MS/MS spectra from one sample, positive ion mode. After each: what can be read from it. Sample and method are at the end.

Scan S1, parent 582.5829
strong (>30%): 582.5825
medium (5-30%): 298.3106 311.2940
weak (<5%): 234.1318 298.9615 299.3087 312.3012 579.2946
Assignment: The ion is C37H76NO3+. Confidence 0.95. Elutes at 10.7 min.
Peak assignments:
- 298.3106 C19H40NO+
- 311.2940 C20H39O2+
- 582.5825 precursor

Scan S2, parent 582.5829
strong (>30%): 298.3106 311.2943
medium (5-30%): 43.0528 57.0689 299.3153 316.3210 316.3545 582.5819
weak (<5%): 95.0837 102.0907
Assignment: The ion is C37H76NO3+. Confidence 0.95. Elutes at 10.7 min.
Peak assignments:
- 57.0689 C4H9+
- 102.0907 C5H12NO+
- 298.3106 C19H40NO+
- 311.2943 C20H39O2+
- 316.3210 C19H42NO2+
- 582.5819 precursor

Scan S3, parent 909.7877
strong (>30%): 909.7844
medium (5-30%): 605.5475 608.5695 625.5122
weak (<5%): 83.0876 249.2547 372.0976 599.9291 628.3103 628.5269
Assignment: Unassigned. Elutes at 10.8 min.

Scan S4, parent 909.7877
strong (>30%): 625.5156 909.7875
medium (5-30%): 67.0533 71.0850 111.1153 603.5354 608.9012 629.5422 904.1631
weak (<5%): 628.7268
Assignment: Tentative composition C57H106NaO6+. Elutes at 10.9 min.
Peak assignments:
- 67.0533 C5H7+
- 71.0850 C5H11+
- 111.1153 C8H15+
- 603.5354 C39H71O4+
- 625.5156 C39H70NaO4+
- 629.5422 C39H74NaO4+
- 909.7875 precursor

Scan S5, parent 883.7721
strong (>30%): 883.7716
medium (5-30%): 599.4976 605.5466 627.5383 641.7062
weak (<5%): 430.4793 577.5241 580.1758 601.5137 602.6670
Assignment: Unassigned. Elutes at 10.9 min.

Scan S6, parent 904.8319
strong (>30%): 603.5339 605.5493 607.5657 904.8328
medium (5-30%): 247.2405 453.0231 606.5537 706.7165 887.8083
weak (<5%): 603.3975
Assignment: Level 3: TG 54:2 | C57H106O6 | [M+NH4]+. Only the total of carbons and double bonds is known. Elutes at 10.9 min.
Peak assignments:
- 247.2405 C18H31+
- 603.5339 C39H71O4+
- 605.5493 C39H73O4+
- 607.5657 C39H75O4+
- 887.8083 C57H107O6+ (loss of NH3)
- 904.8328 precursor

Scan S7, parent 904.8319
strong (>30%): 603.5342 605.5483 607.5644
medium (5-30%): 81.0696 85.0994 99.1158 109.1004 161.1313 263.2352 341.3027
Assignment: Lipid: TG 54:2 (C57H106O6, [M+NH4]+). Elutes at 10.9 min.
Peak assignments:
- 81.0696 C6H9+
- 99.1158 C7H15+
- 109.1004 C8H13+
- 161.1313 C12H17+
- 263.2352 C18H31O+
- 341.3027 C21H41O3+
- 603.5342 C39H71O4+
- 605.5483 C39H73O4+
- 607.5644 C39H75O4+

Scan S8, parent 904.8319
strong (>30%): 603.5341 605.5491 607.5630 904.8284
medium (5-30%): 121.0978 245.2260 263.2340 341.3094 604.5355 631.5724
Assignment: Level 3: TG 54:2 | C57H106O6 | [M+NH4]+. Elutes at 10.9 min.
Peak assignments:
- 245.2260 C18H29+
- 603.5341 C39H71O4+
- 605.5491 C39H73O4+
- 607.5630 C39H75O4+
- 904.8284 precursor

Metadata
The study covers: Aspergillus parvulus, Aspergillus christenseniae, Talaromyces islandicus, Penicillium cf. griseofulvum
Instrument: 6545 Q-TOF LC/MS
Data set: Production of fungal quinones - problems and prospects MS data
Keywords: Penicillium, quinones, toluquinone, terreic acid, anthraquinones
